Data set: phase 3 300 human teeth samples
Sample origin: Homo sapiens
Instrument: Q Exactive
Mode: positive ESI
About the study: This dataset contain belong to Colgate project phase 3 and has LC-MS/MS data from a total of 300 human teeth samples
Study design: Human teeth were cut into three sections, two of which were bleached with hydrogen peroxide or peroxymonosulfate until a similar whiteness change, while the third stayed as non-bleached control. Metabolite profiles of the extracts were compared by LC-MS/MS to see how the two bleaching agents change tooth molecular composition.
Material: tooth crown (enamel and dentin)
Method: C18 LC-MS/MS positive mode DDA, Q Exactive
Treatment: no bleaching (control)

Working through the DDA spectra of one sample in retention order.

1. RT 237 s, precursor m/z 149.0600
+++ [above 25% of base peak]: 105.034 [C7H5O+]	149.060 [C9H9O2+ (precursor)] | ++ [5-25%]: 105.963	107.086	121.102 | + [below 5%]: 50.897	55.055	57.025	57.939	66.886	69.070	70.035	84.005	90.904	93.070 [C7H9+]	113.013
-> Likely formula C9H8O2 ([M+H]+, ion C9H9O2+). (p = 0.96).
Structure candidates for C9H8O2 [M+H]+, most likely first: 0.43 Cinnamic acid, O=C(O)C=Cc1ccccc1 | 0.16 Vinyl benzoate, C=COC(=O)c1ccccc1 | 0.41 other

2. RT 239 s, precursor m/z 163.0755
+++ [above 25% of base peak]: 105.034 [C7H5O+]	163.076 [C10H11O2+ (precursor)] | ++ [5-25%]: 116.071 | + [below 5%]: 106.037
-> Ion formula C10H11O2+; adduct and structure open. (p = 1.00).
Structure candidates for C10H10O2 [M+H]+, most likely first: 0.48 Benzoylacetone, CC(=O)CC(=O)c1ccccc1 | 0.10 Allyl benzoate, C=CCOC(=O)c1ccccc1 | 0.42 other

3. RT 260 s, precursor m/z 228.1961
+++ [above 25% of base peak]: 67.055 [C5H7+]	81.070 [C6H9+]	83.086 [C6H11+]	95.086 [C7H11+]	97.101 [C7H13+]	109.101 [C8H13+]	133.102 [C10H13+]	175.149 [C13H19+] | ++ [5-25%]: 55.055 [C4H7+]	69.070 [C5H9+]	85.065 [C5H9O+]	91.054 [C7H7+]	93.070 [C7H9+]	97.065 [C6H9O+]	105.070 [C8H9+]	107.086 [C8H11+]	111.080 [C7H11O+]	119.086 [C9H11+]	123.081 [C8H11O+]	123.117 [C9H15+]	135.117 [C10H15+]	137.097	147.117 [C11H15+]	149.132 [C11H17+]	151.148 [C11H19+]	193.160 [C13H21O+]
-> Ion formula C13H26NO2+; adduct and structure open. Class: Fatty Acyls. (p = 1.00)

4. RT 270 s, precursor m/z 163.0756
+++ [above 25% of base peak]: 105.034 [C7H5O+]	163.075 [C10H11O2+ (precursor)] | ++ [5-25%]: 89.060	116.071
-> Ion formula C10H11O2+; adduct and structure open. (p = 1.00).
Structure candidates for C10H10O2 [M+H]+, most likely first: 0.48 Benzoylacetone, CC(=O)CC(=O)c1ccccc1 | 0.10 Allyl benzoate, C=CCOC(=O)c1ccccc1 | 0.42 other

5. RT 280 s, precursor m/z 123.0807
+++ [above 25% of base peak]: 123.081 [C8H11O+ (precursor)] | + [below 5%]: 67.055 [C5H7+]	79.018 [C5H3O+]	81.070 [C6H9+]	88.023
-> Ion formula C8H11O+; adduct and structure open. May be an in-source fragment. (p = 1.00)

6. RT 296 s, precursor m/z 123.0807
+++ [above 25% of base peak]: 123.081 [C8H11O+ (precursor)] | + [below 5%]: 67.055 [C5H7+]	70.013	79.018 [C5H3O+]	81.070 [C6H9+]	95.086 [C7H11+]
-> Likely formula C8H10O ([M+H]+, ion C8H11O+). (p = 0.91).
Structure candidates for C8H10O [M+H]+, most likely first: 0.08 4-Methylbenzyl alcohol, Cc1ccc(CO)cc1 | 0.04 2-Phenylethanol, OCCc1ccccc1 | 0.04 5-ethylcyclopenta-1,3-diene-1-carbaldehyde, CCC1C=CC=C1C=O (in silico) | 0.84 other

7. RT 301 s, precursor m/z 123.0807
+++ [above 25% of base peak]: 123.081 [C8H11O+ (precursor)] | + [below 5%]: 67.055 [C5H7+]	71.026	79.018 [C5H3O+]	81.070 [C6H9+]	95.086 [C7H11+]	101.039
-> Likely formula C8H10O ([M+H]+, ion C8H11O+). (p = 0.95).
Structure candidates for C8H10O [M+H]+, most likely first: 0.18 2-Methylbenzyl alcohol, Cc1ccccc1CO | 0.04 6-methylbicyclo[2.2.1]hept-5-en-2-one, CC1=CC2CC(=O)C1C2 | 0.03 4-ethylidene-2-methylcyclopent-2-en-1-one, CC=C1C=C(C)C(=O)C1 | 0.03 2-Phenylethanol, OCCc1ccccc1 | 0.72 other

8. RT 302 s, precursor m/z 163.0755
+++ [above 25% of base peak]: 105.034 [C7H5O+]	163.076 [C10H11O2+ (precursor)] | ++ [5-25%]: 89.060	116.071 | + [below 5%]: 91.044
-> Likely formula C10H10O2 ([M+H]+, ion C10H11O2+). (p = 0.91).
Structure candidates for C10H10O2 [M+H]+, most likely first: 0.28 1-hexa-1,3,5-triynoxybutan-2-ol, C#CC#CC#COCC(O)CC | 0.11 Allyl benzoate, C=CCOC(=O)c1ccccc1 | 0.09 Benzoylacetone, CC(=O)CC(=O)c1ccccc1 | 0.52 other
